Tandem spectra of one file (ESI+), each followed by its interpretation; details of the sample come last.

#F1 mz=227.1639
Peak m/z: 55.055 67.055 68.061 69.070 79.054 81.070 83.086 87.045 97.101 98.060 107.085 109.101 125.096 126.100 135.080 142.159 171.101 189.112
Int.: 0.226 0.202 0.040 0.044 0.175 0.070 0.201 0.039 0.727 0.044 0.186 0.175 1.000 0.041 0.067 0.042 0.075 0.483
ann: [C4H7+] [C5H7+] - [C5H9+] [C6H7+] [C6H9+] [C6H11+] - [C7H13+] - [C8H11+] [C8H13+] [C8H13O+] - - - [C9H15O3+ loss of C4H8] -
Result: The ion is C13H23O3+. Elutes at 3.0 min.

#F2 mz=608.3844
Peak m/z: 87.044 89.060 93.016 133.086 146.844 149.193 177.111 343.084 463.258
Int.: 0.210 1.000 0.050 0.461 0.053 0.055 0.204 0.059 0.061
ann: [C4H7O2+] [C4H9O2+] - [C6H13O3+] - - [C8H17O4+] - -
Result: C26H54O14, seen as [M+NH4]+; assigned to HO-PEG13-OH, OCCOCCOCCOCCOCCOCCOCCOCCOCCOCCOCCOCCOCCO. Class: Organooxygen compounds. Elutes at 3.0 min.
Candidates for C26H54O14 [M+NH4]+, with the chance of each: HO-PEG13-OH, OCCOCCOCCOCCOCCOCCOCCOCCOCCOCCOCCOCCOCCO 0.96; none of these 0.04

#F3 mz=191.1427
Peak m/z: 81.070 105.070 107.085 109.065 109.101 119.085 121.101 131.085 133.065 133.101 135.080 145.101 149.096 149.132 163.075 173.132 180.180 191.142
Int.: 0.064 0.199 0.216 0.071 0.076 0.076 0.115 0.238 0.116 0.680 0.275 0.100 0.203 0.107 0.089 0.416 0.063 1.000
ann: [C6H9+] [C8H9+ loss of C5H10O] [C8H11+ loss of C5H8O] [C7H9O+ loss of C6H10] [C8H13+ loss of C5H6O] [C9H11+ loss of C4H8O] [C9H13+ loss of C4H6O] [C10H11+ loss of C3H8O] [C9H9O+ loss of C4H10] [C10H13+ loss of C3H6O] [C9H11O+ loss of C4H8] [C11H13+ loss of C2H6O] [C10H13O+ loss of C3H6] [C11H17+ loss of C2H2O] - [C13H17+ loss of H2O] - [C13H19O+ (precursor)]
Result: The ion is C13H19O+. Elutes at 3.0 min.

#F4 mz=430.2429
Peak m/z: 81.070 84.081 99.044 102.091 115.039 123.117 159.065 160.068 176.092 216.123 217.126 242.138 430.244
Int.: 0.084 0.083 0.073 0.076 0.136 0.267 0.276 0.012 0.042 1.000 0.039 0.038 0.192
ann: [C6H9+] [C5H10N+] [C5H7O2+] [C5H12NO+] [C5H7O3+] [C9H15+] [C7H11O4+] - [C7H14NO4+] [C10H18NO4+] - - [C21H36NO8+ (precursor)]
Result: The ion is C21H36NO8+. Class: Carboxylic acids and derivatives. Elutes at 3.1 min.

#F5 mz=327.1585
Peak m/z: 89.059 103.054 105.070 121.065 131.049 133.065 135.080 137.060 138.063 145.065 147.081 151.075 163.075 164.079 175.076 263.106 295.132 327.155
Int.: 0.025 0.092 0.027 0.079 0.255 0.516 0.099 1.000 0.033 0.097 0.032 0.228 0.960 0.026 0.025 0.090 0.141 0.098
ann: - [C8H7+] - [C8H9O+] [C9H7O+] [C9H9O+] [C9H11O+] [C8H9O2+] - [C10H9O+] - [C9H11O2+] [C10H11O2+] - - [C18H15O2+ loss of C2H8O2] [C19H19O3+ loss of CH4O] [C20H23O4+ (precursor)]
Result: The ion is C20H23O4+. Elutes at 3.1 min.
Candidates, with the chance of each: Secoisolariciresinol, COc1cc(CC(CO)C(CO)Cc2ccc(O)c(OC)c2)ccc1O as [M+H-2H2O]+ 0.30; COc1ccc2c(c1)CC(C1COc3ccc(OC)cc3C1)CO2 as [M+H]+ 0.03; none of these 0.67

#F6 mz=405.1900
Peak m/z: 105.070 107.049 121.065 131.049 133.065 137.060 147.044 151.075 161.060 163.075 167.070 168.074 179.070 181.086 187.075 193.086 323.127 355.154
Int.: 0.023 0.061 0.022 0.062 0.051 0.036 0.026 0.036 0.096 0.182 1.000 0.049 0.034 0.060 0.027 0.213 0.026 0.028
ann: - [C7H7O+] - [C9H7O+] [C9H9O+] - - - [C10H9O2+] [C10H11O2+] [C9H11O3+] - - [C10H13O3+] - [C11H13O3+] - -
Result: The ion is C22H29O7+. Elutes at 3.1 min.

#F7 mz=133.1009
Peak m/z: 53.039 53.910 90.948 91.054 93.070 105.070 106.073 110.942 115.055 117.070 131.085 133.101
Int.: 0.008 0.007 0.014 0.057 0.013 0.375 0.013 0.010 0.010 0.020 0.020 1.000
ann: - - - [C7H7+ loss of C3H6] - [C8H9+ loss of C2H4] - - - [C9H9+ loss of CH4] - [C10H13+ (precursor)]
Result: The ion is C10H13+. Elutes at 3.1 min.

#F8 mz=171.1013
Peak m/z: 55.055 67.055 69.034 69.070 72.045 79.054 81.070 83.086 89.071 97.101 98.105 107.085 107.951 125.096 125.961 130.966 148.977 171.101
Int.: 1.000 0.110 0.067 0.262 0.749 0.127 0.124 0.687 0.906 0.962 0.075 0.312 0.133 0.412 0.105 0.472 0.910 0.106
ann: [C4H7+] [C5H7+] [C4H5O+] [C5H9+] - [C6H7+ loss of C3H8O3] [C6H9+ loss of C3H6O3] [C6H11+ loss of C3H4O3] - [C7H13+ loss of C2H2O3] - [C8H11+ loss of CH2O2 + H2O] - [C8H13O+ loss of CH2O2] - - - [C9H15O3+ (precursor)]
Result: The ion is C9H15O3+. Elutes at 3.1 min.

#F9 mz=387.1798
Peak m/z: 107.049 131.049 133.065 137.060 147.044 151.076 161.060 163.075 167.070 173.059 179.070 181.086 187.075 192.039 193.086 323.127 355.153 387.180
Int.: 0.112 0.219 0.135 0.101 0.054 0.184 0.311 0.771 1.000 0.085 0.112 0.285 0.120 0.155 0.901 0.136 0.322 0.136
ann: [C7H7O+] [C9H7O+] [C9H9O+] [C8H9O2+] [C9H7O2+] [C9H11O2+] [C10H9O2+] [C10H11O2+] [C9H11O3+] [C11H9O2+] [C10H11O3+] [C10H13O3+] [C12H11O2+] - [C11H13O3+] [C20H19O4+ loss of C2H8O2] [C21H23O5+ loss of CH4O] [C22H27O6+ (precursor)]
Result: The ion is C22H27O6+. Elutes at 3.1 min.

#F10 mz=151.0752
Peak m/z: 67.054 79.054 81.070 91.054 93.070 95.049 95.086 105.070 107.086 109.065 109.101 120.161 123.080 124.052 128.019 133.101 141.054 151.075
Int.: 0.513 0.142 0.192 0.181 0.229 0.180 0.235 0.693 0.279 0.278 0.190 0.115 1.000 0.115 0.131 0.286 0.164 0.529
ann: [C5H7+ loss of C4H4O2] [C6H7+ loss of C3H4O2] [C6H9+ loss of C3H2O2] [C7H7+ loss of C2H4O2] [C7H9+ loss of C2H2O2] [C6H7O+ loss of C3H4O] [C7H11+ loss of C2O2] [C8H9+ loss of CH2O2] [C8H11+ loss of CO2] [C7H9O+ loss of C2H2O] - - [C8H11O+ loss of CO] [C7H8O2+•] - - - [C9H11O2+ (precursor)]
Result: The ion is C9H11O2+. Elutes at 3.2 min.

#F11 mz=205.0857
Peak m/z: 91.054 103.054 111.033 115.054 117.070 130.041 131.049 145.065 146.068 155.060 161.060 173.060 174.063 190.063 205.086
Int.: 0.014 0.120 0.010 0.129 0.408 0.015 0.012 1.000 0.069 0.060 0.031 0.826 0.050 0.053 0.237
ann: [C7H7+] [C8H7+] - [C9H7+ loss of C3H6O3] [C9H9+ loss of C3H4O3] - [C9H7O+ loss of C3H6O2] [C10H9O+ loss of C2H4O2] - - [C10H9O2+ loss of C2H4O] [C11H9O2+ loss of CH4O] - - [C12H13O3+ (precursor)]
Result: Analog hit: Sinapyl alcohol | COc1cc(C=CCO)cc(OC)c1O | [M+H-H2O]+ | delta +12.0000 | +C. Ion formula C12H13O3+. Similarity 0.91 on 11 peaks. Elutes at 3.2 min.

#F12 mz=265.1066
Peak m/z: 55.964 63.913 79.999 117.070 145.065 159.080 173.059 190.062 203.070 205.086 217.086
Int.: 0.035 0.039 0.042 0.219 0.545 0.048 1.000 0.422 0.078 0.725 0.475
ann: - - - [C9H9+] [C10H9O+] [C11H11O+] [C11H9O2+ loss of C3H8O3] [C11H10O3+•] [C12H11O3+ loss of C2H6O2] [C12H13O3+ loss of C2H4O2] [C13H13O3+ loss of CH4O2]
Result: The ion is C14H17O5+. Elutes at 3.2 min.

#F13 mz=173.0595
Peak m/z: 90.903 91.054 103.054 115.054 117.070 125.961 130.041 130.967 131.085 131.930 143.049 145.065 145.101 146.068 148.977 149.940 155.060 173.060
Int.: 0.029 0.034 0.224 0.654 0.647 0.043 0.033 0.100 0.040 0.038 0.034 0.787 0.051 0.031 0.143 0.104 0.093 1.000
ann: - [C7H7+ loss of C4H2O2] [C8H7+ loss of C3H2O2] [C9H7+ loss of C2H2O2] [C9H9+ loss of C2O2] - - - - - [C10H7O+ loss of CH2O] [C10H9O+ loss of CO] - - - - - [C11H9O2+ (precursor)]
Result: The ion is C11H9O2+. Elutes at 3.2 min.
Candidates for C11H8O2 [M+H]+, with the chance of each: Menadione, CC1=CC(=O)c2ccccc2C1=O 0.13; 8-methylnaphthalene-1,2-dione, Cc1cccc2c1C(=O)C(=O)C=C2 0.05; 6-methylnaphthalene-1,2-dione, Cc1ccc2c(c1)C=CC(=O)C2=O 0.03; none of these 0.79

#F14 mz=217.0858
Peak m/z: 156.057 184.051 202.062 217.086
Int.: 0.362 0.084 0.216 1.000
ann: [C11H8O+•] [C12H8O2+•] [C12H10O3+•] [C13H13O3+ (precursor)]
Result: The ion is C13H13O3+. Elutes at 3.2 min.
Candidates for C13H12O3 [M+H]+, with the chance of each: COc1ccc2ccccc(=O)c2c1OC (in silico) 0.14; none of these 0.86

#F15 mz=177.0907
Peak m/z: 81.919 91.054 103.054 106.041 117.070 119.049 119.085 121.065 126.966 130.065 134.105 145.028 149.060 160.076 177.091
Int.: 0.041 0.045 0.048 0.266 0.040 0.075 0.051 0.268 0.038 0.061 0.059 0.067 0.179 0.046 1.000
ann: - [C7H7+ loss of C4H6O2] [C8H7+ loss of C3H6O2] [C7H6O+•] [C9H9+ loss of C2H4O2] [C8H7O+ loss of C3H6O] [C9H11+ loss of C2H2O2] [C8H9O+ loss of C3H4O] - - - - [C9H9O2+ loss of C2H4] - [C11H13O2+ (precursor)]
Result: Ion C11H13O2+, likely [M+H]+ of C11H12O2; structure open. Elutes at 3.2 min.
Candidates for C11H12O2 [M+H]+, with the chance of each: 7-Methoxy-3,4-dihydro-1(2H)-naphthalenone, COc1ccc2c(c1)C(=O)CCC2 0.08; 3-(4-methoxyphenyl)-2-methylprop-2-enal, COc1ccc(C=C(C)C=O)cc1 0.03; 4-prop-2-enyl-2,3-dihydro-1-benzofuran-5-ol, C=CCc1c(O)ccc2c1CCO2 0.03; none of these 0.86

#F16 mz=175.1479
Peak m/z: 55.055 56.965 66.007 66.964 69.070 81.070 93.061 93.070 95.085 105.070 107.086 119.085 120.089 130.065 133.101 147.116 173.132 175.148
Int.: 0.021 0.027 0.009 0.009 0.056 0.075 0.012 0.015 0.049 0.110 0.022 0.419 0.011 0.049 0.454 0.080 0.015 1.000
ann: [C4H7+] - - - [C5H9+] [C6H9+ loss of C7H10] - - [C7H11+ loss of C6H8] [C8H9+ loss of C5H10] [C8H11+ loss of C5H8] [C9H11+ loss of C4H8] - - [C10H13+ loss of C3H6] [C11H15+ loss of C2H4] - [C13H19+ (precursor)]
Result: The ion is C13H19+. Elutes at 3.2 min.
Candidates for C13H20O [M+H-H2O]+, with the chance of each: 2,5,5-trimethyl-1,3,6,7-tetrahydronaphthalen-2-ol, CC1(O)CC=C2C(=CCCC2(C)C)C1 0.12; CC1=CC2=CC(O)CC(C)(C)C2CC1 (in silico) 0.03; none of these 0.85

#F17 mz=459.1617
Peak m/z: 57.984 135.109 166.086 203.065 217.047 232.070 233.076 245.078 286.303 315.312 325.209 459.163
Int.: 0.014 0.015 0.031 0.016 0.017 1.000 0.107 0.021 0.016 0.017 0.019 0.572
ann: - - - - - [C11H13NaO4+•] - - - - - [C22H28NaO9+ (precursor)]
Result: Ion C22H28NaO9+, likely [M+Na]+ of C22H28O9; structure open. Elutes at 3.3 min.
Candidates for C22H28O9 [M+Na]+, with the chance of each: COc1cc(C(O)C(CO)Oc2c(OC)cc(C=CCO)cc2OC)cc(OC)c1O 0.49; none of these 0.51

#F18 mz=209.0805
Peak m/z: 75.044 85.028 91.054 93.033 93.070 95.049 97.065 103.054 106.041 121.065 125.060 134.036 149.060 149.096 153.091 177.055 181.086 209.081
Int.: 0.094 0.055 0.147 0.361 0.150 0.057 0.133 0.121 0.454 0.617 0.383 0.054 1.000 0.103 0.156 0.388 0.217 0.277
ann: [C3H7O2+] [C4H5O2+] [C7H7+] [C6H5O+] [C7H9+] [C6H7O+] [C6H9O+] [C8H7+] [C7H6O+•] [C8H9O+ loss of C3H4O3] [C7H9O2+ loss of C4H4O2] - [C9H9O2+ loss of C2H4O2] - [C9H13O2+ loss of C2O2] [C10H9O3+ loss of CH4O] [C10H13O3+ loss of CO] [C11H13O4+ (precursor)]
Result: The ion is C11H13O4+. Elutes at 3.3 min.

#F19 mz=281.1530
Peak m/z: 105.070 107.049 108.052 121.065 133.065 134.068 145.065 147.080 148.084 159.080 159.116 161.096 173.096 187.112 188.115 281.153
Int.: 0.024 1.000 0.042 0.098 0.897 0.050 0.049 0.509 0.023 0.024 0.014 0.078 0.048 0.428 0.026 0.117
ann: - [C7H7O+] - [C8H9O+] [C9H9O+] - [C10H9O+] [C10H11O+] - - - [C11H13O+] [C12H13O+] [C13H15O+ loss of C6H6O] - [C19H21O2+ (precursor)]
Result: The ion is C19H21O2+. Elutes at 3.3 min.

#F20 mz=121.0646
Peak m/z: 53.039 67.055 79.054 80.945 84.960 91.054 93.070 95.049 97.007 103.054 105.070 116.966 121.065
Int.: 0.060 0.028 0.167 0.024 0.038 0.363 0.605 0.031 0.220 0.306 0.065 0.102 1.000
ann: [C4H5+ loss of C4H4O] [C5H7+ loss of C3H2O] [C6H7+ loss of C2H2O] - - [C7H7+ loss of CH2O] [C7H9+ loss of CO] [C6H7O+ loss of C2H2] - [C8H7+ loss of H2O] - - [C8H9O+ (precursor)]
Result: The ion is C8H9O+. Elutes at 3.3 min.

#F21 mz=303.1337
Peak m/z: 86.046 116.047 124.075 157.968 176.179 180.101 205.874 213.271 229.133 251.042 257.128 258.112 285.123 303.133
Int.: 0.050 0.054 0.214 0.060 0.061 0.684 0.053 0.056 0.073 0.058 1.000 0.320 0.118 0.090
ann: - - [C7H10NO+] - - [C10H14NO2+] - - [C14H17N2O+ loss of C2H2O3] - [C15H17N2O2+ loss of CH2O2] [C15H16NO3+ loss of CH3NO] [C16H17N2O3+ loss of H2O] [C16H19N2O4+ (precursor)]
Result: Ion C16H19N2O4+, likely [M+H]+ of C16H18N2O4; structure open. Elutes at 3.3 min.
Candidates for C16H18N2O4 [M+H]+, with the chance of each: C=CC1=C(C)C(=CC2=C(C)C(CCC(=O)O)C(=O)N2)NC1=O 0.17; none of these 0.83

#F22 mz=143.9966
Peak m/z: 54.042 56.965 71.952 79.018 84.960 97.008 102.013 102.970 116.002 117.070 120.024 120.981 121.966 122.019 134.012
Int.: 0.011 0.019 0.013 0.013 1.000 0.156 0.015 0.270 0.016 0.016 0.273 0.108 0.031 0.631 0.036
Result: Unassigned. Elutes at 3.4 min.

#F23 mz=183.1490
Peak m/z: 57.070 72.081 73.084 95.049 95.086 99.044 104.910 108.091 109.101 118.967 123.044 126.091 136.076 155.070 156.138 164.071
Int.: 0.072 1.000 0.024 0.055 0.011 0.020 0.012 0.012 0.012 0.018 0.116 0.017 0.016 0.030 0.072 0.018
ann: [C4H9+] [C4H10N+] - [C6H7O+ loss of C4H12N2] - - - - - - - - - - [C9H18NO+ loss of HCN] -
Result: Ion C10H19N2O+, likely [M+H]+ of C10H18N2O; structure open. Elutes at 3.4 min.

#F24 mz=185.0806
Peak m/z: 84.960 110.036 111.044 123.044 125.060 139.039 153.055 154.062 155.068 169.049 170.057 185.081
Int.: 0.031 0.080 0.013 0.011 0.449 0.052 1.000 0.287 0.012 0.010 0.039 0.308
ann: - - [C6H7O2+ loss of C3H6O2] [C7H7O2+ loss of C2H6O2] [C7H9O2+ loss of C2H4O2] [C7H7O3+ loss of C2H6O] [C8H9O3+ loss of CH4O] [C8H10O3+•] - - - [C9H13O4+ (precursor)]
Result: [M+H]+ of 3,4,5-Trimethoxyphenol (C9H12O4); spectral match. COc1cc(O)cc(OC)c1OC. (Benzenoids / Phenols). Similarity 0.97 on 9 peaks. Elutes at 3.4 min.

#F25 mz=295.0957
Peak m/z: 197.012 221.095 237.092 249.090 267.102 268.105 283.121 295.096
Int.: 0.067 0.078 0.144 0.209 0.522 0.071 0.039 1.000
ann: - [C16H13O+ loss of C2H2O3] - [C17H13O2+ loss of CH2O2] [C17H15O3+ loss of CO] - - [C18H15O4+ (precursor)]
Result: The ion is C18H15O4+. Elutes at 3.4 min.

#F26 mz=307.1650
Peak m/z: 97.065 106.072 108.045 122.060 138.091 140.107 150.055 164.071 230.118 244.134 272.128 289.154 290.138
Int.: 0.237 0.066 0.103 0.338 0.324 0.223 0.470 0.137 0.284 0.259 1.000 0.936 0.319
ann: [C6H9O+] - [C6H6NO+] [C7H8NO+] [C8H12NO+] [C8H14NO+] [C8H8NO2+] [C9H10NO2+] [C14H16NO2+ loss of C2H7NO2] [C15H18NO2+ loss of CH5NO2] [C16H18NO3+ loss of H2O + NH3] [C16H21N2O3+ loss of H2O] [C16H20NO4+ loss of NH3]
Result: The ion is C16H23N2O4+. Elutes at 3.5 min.

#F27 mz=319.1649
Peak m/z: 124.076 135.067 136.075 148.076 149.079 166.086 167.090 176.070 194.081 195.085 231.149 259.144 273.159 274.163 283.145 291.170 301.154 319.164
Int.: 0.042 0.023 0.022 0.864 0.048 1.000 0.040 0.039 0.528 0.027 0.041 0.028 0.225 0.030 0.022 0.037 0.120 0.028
ann: [C7H10NO+] - - [C9H10NO+] - [C9H12NO2+] - - [C10H12NO3+] - [C14H19N2O+ loss of C3H4O3] - [C16H21N2O2+ loss of CH2O2] - - - [C17H21N2O3+ loss of H2O] [C17H23N2O4+ (precursor)]
Result: Ion C17H23N2O4+, likely [M+H]+ of C17H22N2O4; structure open. Elutes at 3.5 min.

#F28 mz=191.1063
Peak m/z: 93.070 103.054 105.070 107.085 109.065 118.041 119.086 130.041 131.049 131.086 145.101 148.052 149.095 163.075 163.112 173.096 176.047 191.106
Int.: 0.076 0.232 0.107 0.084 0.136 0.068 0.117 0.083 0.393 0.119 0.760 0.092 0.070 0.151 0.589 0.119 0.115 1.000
ann: [C7H9+ loss of C5H6O2] [C8H7+ loss of C4H8O2] [C8H9+ loss of C4H6O2] [C8H11+ loss of C4H4O2] [C7H9O+ loss of C5H6O] - [C9H11+ loss of C3H4O2] [C9H6O+•] [C9H7O+ loss of C3H8O] [C10H11+ loss of C2H4O2] [C11H13+ loss of CH2O2] [C9H8O2+•] [C10H13O+ loss of C2H2O] [C10H11O2+ loss of C2H4] [C11H15O+ loss of CO] [C12H13O+ loss of H2O] - [C12H15O2+ (precursor)]
Result: The ion is C12H15O2+. Elutes at 3.5 min.

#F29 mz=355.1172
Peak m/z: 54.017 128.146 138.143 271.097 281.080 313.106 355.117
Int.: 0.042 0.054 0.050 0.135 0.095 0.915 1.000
ann: - - - [C16H15O4+ loss of C4H4O2] [C17H13O4+ loss of C3H6O2] [C18H17O5+ loss of C2H2O] [C20H19O6+ (precursor)]
Result: The ion is C20H19O6+. Elutes at 3.6 min.
Candidates for C20H18O6 [M+H]+, with the chance of each: Triacetyl resveratrol, CC(=O)Oc1ccc(C=Cc2cc(OC(C)=O)cc(OC(C)=O)c2)cc1 0.10; COc1cc(C=CC=O)cc(-c2cc(C=CC=O)cc(OC)c2O)c1O 0.07; COc1cc(-c2oc3c(OC)cc(C=CCO)cc3c2C=O)ccc1O 0.04; none of these 0.79

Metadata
Sample origin: Homo sapiens
Instrument: Q Exactive
Run details: treatment: sleep restriction/sleep loss; material: stool; time: visit 2; method: C18 reverse phase, positive mode, Q Exactive; extract: ethanol-water (9:1)
Title: ONR Primary - Stool
